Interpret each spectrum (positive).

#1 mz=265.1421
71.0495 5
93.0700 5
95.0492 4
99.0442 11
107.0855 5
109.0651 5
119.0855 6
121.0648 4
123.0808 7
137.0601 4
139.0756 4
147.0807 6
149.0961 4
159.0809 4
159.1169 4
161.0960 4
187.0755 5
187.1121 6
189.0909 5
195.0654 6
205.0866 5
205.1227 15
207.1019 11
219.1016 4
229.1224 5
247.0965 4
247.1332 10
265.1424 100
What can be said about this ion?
Ion formula C15H21O4+; adduct and structure open. Confidence 1.00. Elutes at 136 s.
Fragment ions: 265.1424 = C15H21O4+ precursor; 247.1332 = C15H19O3+ (loss of H2O); 229.1224 = C15H17O2+ (loss of 2 H2O); 219.1016 = C13H15O3+ (loss of C2H6O); 207.1019 = C12H15O3+ (loss of C3H6O); 205.1227 = C13H17O2+ (loss of C2H4O2); 205.0866 = C12H13O3+ (loss of C3H8O); 195.0654 = C10H11O4+ (loss of C5H10); 189.0909 = C12H13O2+ (loss of C3H8O2); 187.1121 = C13H15O+ (loss of C2H6O3); 187.0755 = C12H11O2+ (loss of C3H10O2); 161.0960 = C11H13O+; 159.1169 = C12H15+; 159.0809 = C11H11O+; 149.0961 = C10H13O+; 147.0807 = C10H11O+; 139.0756 = C8H11O2+; 137.0601 = C8H9O2+; 121.0648 = C8H9O+; 119.0855 = C9H11+; 109.0651 = C7H9O+; 107.0855 = C8H11+; 99.0442 = C5H7O2+; 95.0492 = C6H7O+; 93.0700 = C7H9+; 71.0495 = C4H7O+
Candidates, with the chance of each: 0.08 artemisinin, CC1CCC2C(C)C(=O)OC3OC4(C)CCC1C32OO4 as [M+H-H2O]+; 0.03 3-Deoxy-11,13-dihydroisosecotanapartholide, CC(=O)CCC1C(C)C(=O)OC1C1=C(C)CCC1=O as [M+H]+; 0.89 none of these

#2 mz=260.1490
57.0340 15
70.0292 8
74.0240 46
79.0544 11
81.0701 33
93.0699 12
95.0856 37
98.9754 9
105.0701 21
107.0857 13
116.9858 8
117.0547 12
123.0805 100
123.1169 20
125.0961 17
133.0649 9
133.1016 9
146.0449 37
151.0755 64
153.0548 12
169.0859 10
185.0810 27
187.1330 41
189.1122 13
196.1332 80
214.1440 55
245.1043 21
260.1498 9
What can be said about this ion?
C12H22NO5+; most likely C12H21NO5 as [M+H]+. No structure assigned. Confidence 0.92. Elutes at 133 s.
Fragment ions: 260.1498 = C12H22NO5+ precursor; 214.1440 = C11H20NO3+ (loss of CH2O2); 196.1332 = C11H18NO2+ (loss of CH2O2 + H2O); 189.1122 = C9H17O4+ (loss of C3H5NO); 187.1330 = C10H19O3+ (loss of C2H3NO2); 185.0810 = C9H13O4+ (loss of C3H9NO); 169.0859 = C9H13O3+ (loss of C3H9NO2); 151.0755 = C9H11O2+; 146.0449 = C5H8NO4+; 133.1016 = C10H13+; 133.0649 = C9H9O+; 123.1169 = C9H15+; 117.0547 = C5H9O3+; 107.0857 = C8H11+; 105.0701 = C8H9+; 95.0856 = C7H11+; 93.0699 = C7H9+; 81.0701 = C6H9+; 79.0544 = C6H7+; 74.0240 = C2H4NO2+; 70.0292 = C3H4NO+; 57.0340 = C3H5O+

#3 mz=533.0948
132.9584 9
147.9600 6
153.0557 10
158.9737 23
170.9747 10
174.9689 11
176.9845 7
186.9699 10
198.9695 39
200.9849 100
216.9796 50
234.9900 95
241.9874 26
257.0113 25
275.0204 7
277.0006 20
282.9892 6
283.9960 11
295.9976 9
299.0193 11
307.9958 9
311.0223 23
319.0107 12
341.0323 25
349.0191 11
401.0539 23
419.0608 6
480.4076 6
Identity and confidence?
No confident match or formula. Elutes at 124 s.

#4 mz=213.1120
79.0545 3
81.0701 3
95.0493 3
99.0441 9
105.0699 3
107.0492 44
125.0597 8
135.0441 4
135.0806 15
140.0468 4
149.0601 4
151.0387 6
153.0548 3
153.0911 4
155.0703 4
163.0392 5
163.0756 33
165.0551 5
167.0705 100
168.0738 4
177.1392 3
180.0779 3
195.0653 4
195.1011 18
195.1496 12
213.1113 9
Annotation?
Ion formula C11H17O4+; adduct and structure open. Likely class: Phenols. Confidence 1.00. Elutes at 127 s.
Fragment ions: 213.1113 = C11H17O4+ precursor; 195.1011 = C11H15O3+ (loss of H2O); 167.0705 = C9H11O3+ (loss of C2H6O); 165.0551 = C9H9O3+ (loss of C2H8O); 163.0756 = C10H11O2+ (loss of CH6O2); 155.0703 = C8H11O3+ (loss of C3H6O); 151.0387 = C8H7O3+ (loss of C3H10O); 135.0806 = C9H11O+ (loss of C2H6O3); 125.0597 = C7H9O2+ (loss of C4H8O2); 107.0492 = C7H7O+; 99.0441 = C5H7O2+

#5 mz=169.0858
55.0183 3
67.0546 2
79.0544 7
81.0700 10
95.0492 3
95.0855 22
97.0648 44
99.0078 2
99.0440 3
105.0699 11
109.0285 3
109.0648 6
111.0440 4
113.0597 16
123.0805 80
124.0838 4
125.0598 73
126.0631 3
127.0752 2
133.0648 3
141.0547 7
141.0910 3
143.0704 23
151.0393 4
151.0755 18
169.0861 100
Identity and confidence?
Ion formula C9H13O3+; adduct and structure open. Confidence 0.99. Elutes at 127 s.
Fragment ions: 169.0861 = C9H13O3+ precursor; 151.0755 = C9H11O2+ (loss of H2O); 143.0704 = C7H11O3+ (loss of C2H2); 141.0910 = C8H13O2+ (loss of CO); 141.0547 = C7H9O3+ (loss of C2H4); 125.0598 = C7H9O2+ (loss of C2H4O); 113.0597 = C6H9O2+ (loss of C3H4O); 111.0440 = C6H7O2+ (loss of C3H6O); 109.0648 = C7H9O+ (loss of C2H4O2); 105.0699 = C8H9+ (loss of CH2O2 + H2O); 97.0648 = C6H9O+ (loss of C3H4O2); 95.0855 = C7H11+ (loss of C2H2O3); 95.0492 = C6H7O+ (loss of C3H6O2); 81.0700 = C6H9+ (loss of C3H4O3); 79.0544 = C6H7+ (loss of C3H6O3); 55.0183 = C3H3O+

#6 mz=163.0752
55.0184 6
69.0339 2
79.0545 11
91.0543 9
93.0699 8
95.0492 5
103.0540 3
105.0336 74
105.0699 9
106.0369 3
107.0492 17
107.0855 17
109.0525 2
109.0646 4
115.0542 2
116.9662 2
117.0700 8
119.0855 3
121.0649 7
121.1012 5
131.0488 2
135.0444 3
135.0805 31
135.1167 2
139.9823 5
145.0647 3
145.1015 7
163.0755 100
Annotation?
Ion formula C10H11O2+; adduct and structure open. Possibly formed in the source. Confidence 1.00. Elutes at 128 s.
Fragment ions: 163.0755 = C10H11O2+ precursor; 135.0805 = C9H11O+ (loss of CO); 121.0649 = C8H9O+ (loss of C2H2O); 117.0700 = C9H9+ (loss of CH2O2); 109.0646 = C7H9O+ (loss of C3H2O); 107.0855 = C8H11+ (loss of C2O2); 107.0492 = C7H7O+ (loss of C3H4O); 105.0699 = C8H9+ (loss of C2H2O2); 105.0336 = C7H5O+ (loss of C3H6O); 95.0492 = C6H7O+ (loss of C4H4O); 93.0699 = C7H9+ (loss of C3H2O2); 91.0543 = C7H7+ (loss of C3H4O2); 79.0545 = C6H7+ (loss of C4H4O2); 55.0184 = C3H3O+

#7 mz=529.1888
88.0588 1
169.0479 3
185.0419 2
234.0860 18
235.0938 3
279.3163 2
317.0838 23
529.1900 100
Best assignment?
C22H34NaO13+; most likely C22H34O13 as [M+Na]+. No structure assigned. Likely class: Organooxygen compounds. Confidence 0.97. Elutes at 122 s.
Fragment ions: 529.1900 = C22H34NaO13+ precursor; 317.0838 = C11H18NaO9+; 235.0938 = C11H16NaO4+; 234.0860 = C11H15NaO4+•; 185.0419 = C6H10NaO5+; 169.0479 = C6H10NaO4+

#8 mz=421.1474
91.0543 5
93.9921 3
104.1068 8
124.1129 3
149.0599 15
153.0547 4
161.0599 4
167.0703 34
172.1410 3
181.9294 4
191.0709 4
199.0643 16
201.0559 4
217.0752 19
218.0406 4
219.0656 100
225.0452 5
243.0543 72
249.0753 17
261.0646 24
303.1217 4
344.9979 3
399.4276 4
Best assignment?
Not annotated. Elutes at 126 s.

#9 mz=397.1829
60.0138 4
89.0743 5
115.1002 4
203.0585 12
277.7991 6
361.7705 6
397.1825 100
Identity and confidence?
No confident match or formula. Elutes at 118 s.

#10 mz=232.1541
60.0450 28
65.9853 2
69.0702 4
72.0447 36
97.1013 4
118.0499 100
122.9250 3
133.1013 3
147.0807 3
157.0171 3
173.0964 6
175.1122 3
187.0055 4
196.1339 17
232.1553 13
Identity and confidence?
Ion formula C11H22NO4+; adduct and structure open. Likely class: Carboxylic acids and derivatives. Confidence 0.99. Elutes at 120 s.
Fragment ions: 232.1553 = C11H22NO4+ precursor; 196.1339 = C11H18NO2+ (loss of 2 H2O); 118.0499 = C4H8NO3+; 72.0447 = C3H6NO+; 60.0450 = C2H6NO+

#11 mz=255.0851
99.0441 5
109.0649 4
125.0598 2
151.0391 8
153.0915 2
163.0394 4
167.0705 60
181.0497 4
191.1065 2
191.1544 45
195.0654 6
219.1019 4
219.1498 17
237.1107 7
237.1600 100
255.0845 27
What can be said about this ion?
No annotation. Elutes at 138 s.

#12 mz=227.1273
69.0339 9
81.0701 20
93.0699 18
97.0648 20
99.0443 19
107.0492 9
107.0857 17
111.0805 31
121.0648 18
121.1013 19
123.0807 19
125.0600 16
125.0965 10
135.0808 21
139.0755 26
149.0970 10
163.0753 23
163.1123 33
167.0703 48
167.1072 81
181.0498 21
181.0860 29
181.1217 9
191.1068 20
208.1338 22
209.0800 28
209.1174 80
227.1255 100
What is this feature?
Unknown. Elutes at 126 s.

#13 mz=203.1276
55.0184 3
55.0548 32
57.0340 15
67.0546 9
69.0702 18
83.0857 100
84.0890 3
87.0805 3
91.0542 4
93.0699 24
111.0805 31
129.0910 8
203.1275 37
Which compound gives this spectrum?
Ion formula C10H19O4+; adduct and structure open. Confidence 1.00. Elutes at 129 s.
Fragment ions: 203.1275 = C10H19O4+ precursor; 129.0910 = C7H13O2+ (loss of C3H6O2); 111.0805 = C7H11O+ (loss of C3H8O3); 93.0699 = C7H9+; 83.0857 = C6H11+; 69.0702 = C5H9+; 67.0546 = C5H7+; 57.0340 = C3H5O+; 55.0548 = C4H7+
Candidates, with the chance of each: 0.11 O=C(CCCCCCO)OCC(O)CO as [M+H-H2O]+ (in silico); 0.04 2,3-dihydroxypropyl hept-4-enoate, CCC=CCCC(=O)OCC(O)CO as [M+H]+; 0.85 none of these

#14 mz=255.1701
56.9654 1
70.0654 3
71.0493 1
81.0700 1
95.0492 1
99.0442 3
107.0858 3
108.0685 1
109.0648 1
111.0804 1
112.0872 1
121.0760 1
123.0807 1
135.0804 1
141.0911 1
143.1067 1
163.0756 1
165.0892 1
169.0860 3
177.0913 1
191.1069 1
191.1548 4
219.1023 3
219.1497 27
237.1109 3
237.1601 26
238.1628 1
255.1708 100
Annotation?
Ion formula C13H23N2O3+; adduct and structure open. Confidence 0.96. Elutes at 133 s.
Fragment ions: 255.1708 = C13H23N2O3+ precursor; 237.1601 = C13H21N2O2+ (loss of H2O); 219.1497 = C13H19N2O+ (loss of 2 H2O); 191.1548 = C12H19N2+ (loss of CH2O2 + H2O); 169.0860 = C9H13O3+ (loss of C4H10N2); 143.1067 = C8H15O2+; 141.0911 = C8H13O2+; 107.0858 = C8H11+; 99.0442 = C5H7O2+; 95.0492 = C6H7O+; 70.0654 = C4H8N+

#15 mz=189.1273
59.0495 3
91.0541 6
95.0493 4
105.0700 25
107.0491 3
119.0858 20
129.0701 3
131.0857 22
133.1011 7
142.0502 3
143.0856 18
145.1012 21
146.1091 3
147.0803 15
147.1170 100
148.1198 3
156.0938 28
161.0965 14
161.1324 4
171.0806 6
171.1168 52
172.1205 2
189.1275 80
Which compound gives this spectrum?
Ion formula C13H17O+; adduct and structure open. Confidence 1.00. Elutes at 121 s.
Fragment ions: 189.1275 = C13H17O+ precursor; 171.1168 = C13H15+ (loss of H2O); 161.0965 = C11H13O+ (loss of C2H4); 156.0938 = C12H12+•; 147.1170 = C11H15+ (loss of C2H2O); 147.0803 = C10H11O+ (loss of C3H6); 145.1012 = C11H13+ (loss of C2H4O); 143.0856 = C11H11+ (loss of C2H6O); 133.1011 = C10H13+ (loss of C3H4O); 131.0857 = C10H11+ (loss of C3H6O); 119.0858 = C9H11+ (loss of C4H6O); 105.0700 = C8H9+ (loss of C5H8O); 91.0541 = C7H7+ (loss of C6H10O)

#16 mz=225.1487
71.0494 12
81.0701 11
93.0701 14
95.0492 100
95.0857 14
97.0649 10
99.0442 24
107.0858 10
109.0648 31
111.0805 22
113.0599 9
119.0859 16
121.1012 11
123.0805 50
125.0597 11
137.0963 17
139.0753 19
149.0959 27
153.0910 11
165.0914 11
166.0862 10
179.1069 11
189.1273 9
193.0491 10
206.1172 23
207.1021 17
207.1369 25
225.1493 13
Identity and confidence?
Ion formula C13H21O3+; adduct and structure open. Confidence 1.00. Elutes at 134 s.
Fragment ions: 225.1493 = C13H21O3+ precursor; 189.1273 = C13H17O+ (loss of 2 H2O); 179.1069 = C11H15O2+ (loss of C2H6O); 165.0914 = C10H13O2+ (loss of C3H8O); 153.0910 = C9H13O2+ (loss of C4H8O); 149.0959 = C10H13O+ (loss of C3H8O2); 139.0753 = C8H11O2+ (loss of C5H10O); 137.0963 = C9H13O+ (loss of C4H8O2); 125.0597 = C7H9O2+; 121.1012 = C9H13+; 119.0859 = C9H11+; 113.0599 = C6H9O2+; 111.0805 = C7H11O+; 109.0648 = C7H9O+; 107.0858 = C8H11+; 99.0442 = C5H7O2+; 97.0649 = C6H9O+; 95.0857 = C7H11+; 95.0492 = C6H7O+; 93.0701 = C7H9+; 81.0701 = C6H9+; 71.0494 = C4H7O+

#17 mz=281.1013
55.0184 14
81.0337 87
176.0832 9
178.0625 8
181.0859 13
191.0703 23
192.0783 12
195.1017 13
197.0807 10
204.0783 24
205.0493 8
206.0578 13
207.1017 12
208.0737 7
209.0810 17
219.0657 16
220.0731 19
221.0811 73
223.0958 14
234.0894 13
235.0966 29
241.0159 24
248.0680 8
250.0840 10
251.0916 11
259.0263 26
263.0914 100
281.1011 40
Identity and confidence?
Ion formula C14H17O6+; adduct and structure open. Confidence 0.99. Elutes at 129 s.
Fragment ions: 281.1011 = C14H17O6+ precursor; 263.0914 = C14H15O5+ (loss of H2O); 251.0916 = C13H15O5+ (loss of CH2O); 250.0840 = C13H14O5+•; 235.0966 = C13H15O4+ (loss of CH2O2); 234.0894 = C13H14O4+•; 223.0958 = C12H15O4+ (loss of C2H2O2); 221.0811 = C12H13O4+ (loss of C2H4O2); 220.0731 = C12H12O4+•; 219.0657 = C12H11O4+ (loss of C2H6O2); 209.0810 = C11H13O4+ (loss of C3H4O2); 207.1017 = C12H15O3+ (loss of C2H2O3); 206.0578 = C11H10O4+•; 205.0493 = C11H9O4+ (loss of C3H8O2); 204.0783 = C12H12O3+•; 197.0807 = C10H13O4+ (loss of C4H4O2); 195.1017 = C11H15O3+ (loss of C3H2O3); 192.0783 = C11H12O3+•; 191.0703 = C11H11O3+ (loss of C3H6O3); 181.0859 = C10H13O3+; 81.0337 = C5H5O+; 55.0184 = C3H3O+

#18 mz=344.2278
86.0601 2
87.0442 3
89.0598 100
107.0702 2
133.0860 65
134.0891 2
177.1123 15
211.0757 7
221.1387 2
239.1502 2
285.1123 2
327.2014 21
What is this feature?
[M+NH4]+ of C14H30O8: heptaethylene glycol, OCCOCCOCCOCCOCCOCCOCCO. Likely class: Organooxygen compounds. Confidence 0.96. Elutes at 135 s.
Fragment ions: 327.2014 = C14H31O8+ (loss of NH3); 177.1123 = C8H17O4+ (piece *CCOCCOCCOCCO); 133.0860 = C6H13O3+ (piece *CCOCCOCCO); 89.0598 = C4H9O2+ (piece *CCOCCO)
Candidates for C14H30O8 [M+NH4]+, with the chance of each: 0.96 heptaethylene glycol, OCCOCCOCCOCCOCCOCCOCCO; 0.04 none of these

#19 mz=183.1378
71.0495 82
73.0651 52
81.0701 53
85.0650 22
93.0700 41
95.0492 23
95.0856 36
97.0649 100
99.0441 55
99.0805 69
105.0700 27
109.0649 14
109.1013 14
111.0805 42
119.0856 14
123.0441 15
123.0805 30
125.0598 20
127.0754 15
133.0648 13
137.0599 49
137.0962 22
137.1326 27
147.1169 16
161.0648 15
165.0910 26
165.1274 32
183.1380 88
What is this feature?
Ion formula C11H19O2+; adduct and structure open. Confidence 1.00. Elutes at 136 s.
Fragment ions: 183.1380 = C11H19O2+ precursor; 165.1274 = C11H17O+ (loss of H2O); 147.1169 = C11H15+ (loss of 2 H2O); 137.1326 = C10H17+ (loss of CH2O2); 137.0962 = C9H13O+ (loss of C2H6O); 127.0754 = C7H11O2+ (loss of C4H8); 125.0598 = C7H9O2+ (loss of C4H10); 119.0856 = C9H11+ (loss of C2H8O2); 111.0805 = C7H11O+ (loss of C4H8O); 109.1013 = C8H13+ (loss of C3H6O2); 109.0649 = C7H9O+ (loss of C4H10O); 105.0700 = C8H9+ (loss of C3H10O2); 99.0805 = C6H11O+ (loss of C5H8O); 99.0441 = C5H7O2+ (loss of C6H12); 97.0649 = C6H9O+ (loss of C5H10O); 95.0856 = C7H11+ (loss of C4H8O2); 95.0492 = C6H7O+ (loss of C5H12O); 93.0700 = C7H9+ (loss of C4H10O2); 85.0650 = C5H9O+ (loss of C6H10O); 81.0701 = C6H9+; 73.0651 = C4H9O+; 71.0495 = C4H7O+

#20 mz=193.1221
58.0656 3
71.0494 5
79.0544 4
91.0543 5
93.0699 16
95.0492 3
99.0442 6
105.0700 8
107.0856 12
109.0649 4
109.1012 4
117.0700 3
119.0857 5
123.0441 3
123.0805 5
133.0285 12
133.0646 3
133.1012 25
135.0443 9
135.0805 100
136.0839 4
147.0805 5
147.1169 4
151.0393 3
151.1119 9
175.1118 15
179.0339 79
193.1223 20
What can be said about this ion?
Ion formula C12H17O2+; adduct and structure open. Confidence 0.99. Elutes at 130 s.
Fragment ions: 193.1223 = C12H17O2+ precursor; 175.1118 = C12H15O+ (loss of H2O); 151.1119 = C10H15O+ (loss of C2H2O); 147.1169 = C11H15+ (loss of CH2O2); 147.0805 = C10H11O+ (loss of C2H6O); 135.0805 = C9H11O+ (loss of C3H6O); 135.0443 = C8H7O2+ (loss of C4H10); 133.1012 = C10H13+ (loss of C2H4O2); 119.0857 = C9H11+ (loss of C3H6O2); 107.0856 = C8H11+ (loss of C4H6O2); 105.0700 = C8H9+ (loss of C4H8O2); 99.0442 = C5H7O2+ (loss of C7H10); 93.0699 = C7H9+; 91.0543 = C7H7+; 71.0494 = C4H7O+

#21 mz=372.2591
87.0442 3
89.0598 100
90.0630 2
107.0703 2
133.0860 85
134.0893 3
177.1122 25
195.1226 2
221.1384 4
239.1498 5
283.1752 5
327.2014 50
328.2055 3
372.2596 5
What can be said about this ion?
C16H38NO8+; most likely C16H34O8 as [M+NH4]+. No structure assigned. Likely class: Organooxygen compounds. Confidence 0.95. Elutes at 135 s.
Fragment ions: 372.2596 = C16H38NO8+ precursor; 327.2014 = C14H31O8+ (loss of C2H7N); 283.1752 = C12H27O7+ (loss of C4H11NO); 239.1498 = C10H23O6+; 177.1122 = C8H17O4+; 133.0860 = C6H13O3+; 89.0598 = C4H9O2+
Candidates for C16H34O8 [M+NH4]+, with the chance of each: 0.20 CCOCCOCCOCCOCCOCCOCCOCCO; 0.80 none of these

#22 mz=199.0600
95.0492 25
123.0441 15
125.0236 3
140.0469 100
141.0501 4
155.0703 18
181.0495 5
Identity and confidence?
C9H10O5, seen as [M+H]+. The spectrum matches Syringic acid, COc1cc(C(=O)O)cc(OC)c1O (MSI level 2). Class: Benzenoids / Benzene and substituted derivatives. Elutes at 133 s.
Fragment ions: 181.0495 = C9H9O4+ (loss of H2O); 155.0703 = C8H11O3+ (loss of CO2); 140.0469 = C7H8O3+•; 125.0236 = C6H5O3+ (loss of C3H6O2); 123.0441 = C7H7O2+ (loss of C2H4O3); 95.0492 = C6H7O+

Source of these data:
MS platform: Q Exactive
This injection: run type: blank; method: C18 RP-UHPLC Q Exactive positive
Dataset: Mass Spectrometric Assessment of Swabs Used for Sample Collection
